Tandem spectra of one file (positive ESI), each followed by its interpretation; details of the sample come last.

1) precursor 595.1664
103.055 6 C8H7+
153.020 7 C7H5O4+
154.024 9
165.012 10
183.029 6 C8H7O5+
185.018 8
189.050 6
189.880 8
196.104 6
206.995 9
210.960 7
272.161 7
277.960 8
287.057 100 C15H11O6+
288.025 9
288.062 20
302.975 7
310.950 7
331.147 8
351.423 8
398.810 6
398.909 6
448.890 8
451.495 12
457.836 7
474.552 7
522.265 7
568.100 7
-> Composition C27H31O15+; not identified further. Estimated probability 0.98. Elutes at 3.5 min.

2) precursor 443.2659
112.075 100 C6H10NO+
113.077 11
119.049 28 C8H7O+
136.076 20 C8H10NO+
151.899 5
174.140 5
181.136 5
183.149 42 C10H19N2O+
183.172 5
188.108 10 C12H14NO+
190.121 8
208.143 10 C11H18N3O+
210.158 7
211.144 52 C11H19N2O2+
218.116 5
229.158 7
230.114 7
231.155 5
235.145 18 C13H19N2O2+
280.204 28
281.204 13 C19H25N2+
307.214 6
308.198 8 C16H26N3O3+
309.212 5
326.196 5
346.212 48 C19H28N3O3+ (loss of C5H7NO)
347.217 10
443.268 30 precursor
-> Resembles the [M+H]+ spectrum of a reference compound (COc1ccccc1CNC(=O)C(NC(=O)C1CCN(C(=O)C2CCCN2)CC1)C(C)C, m/z 445.2809); the precursor differs by -H2. That gives C24H34N4O4 ([M+H]+). The formula is firmer than the structure. Elutes at 3.9 min.

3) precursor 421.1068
104.049 20 C7H6N+
105.054 21 C4H9O3+
130.068 18 C6H12NS+
133.052 72
134.058 33
146.059 100 C9H8NO+
153.018 54 C7H5O4+
158.060 20 C10H8NO+
179.066 17
185.034 22
186.054 72 C11H8NO2+
188.070 30 C11H10NO2+
191.070 31 C11H11O3+
193.049 35
210.090 22
211.064 20
214.049 35 C12H8NO3+
216.064 34
228.065 22 C13H10NO3+
238.051 24
242.044 76 C13H8NO4+
243.045 22
244.058 18
256.062 17
260.063 27
284.055 66 C15H10NO5+
285.063 17
348.021 45 C15H10NO7S+ (loss of C4H11N)
-> C19H20N2O7S, [M+H]+: CC1(C)CC(=O)c2c(O)cc(OCC(=O)Nc3ccc(S(N)(=O)=O)cc3)cc2O1 or an isomer (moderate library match). Elutes at 4.7 min.

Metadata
Instrument: maXis
Method: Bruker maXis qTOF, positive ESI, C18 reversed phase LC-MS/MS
Material: natural product library compound MLS001162662
Run type: standard
Data set: NIH Natural Products Library
MassIVE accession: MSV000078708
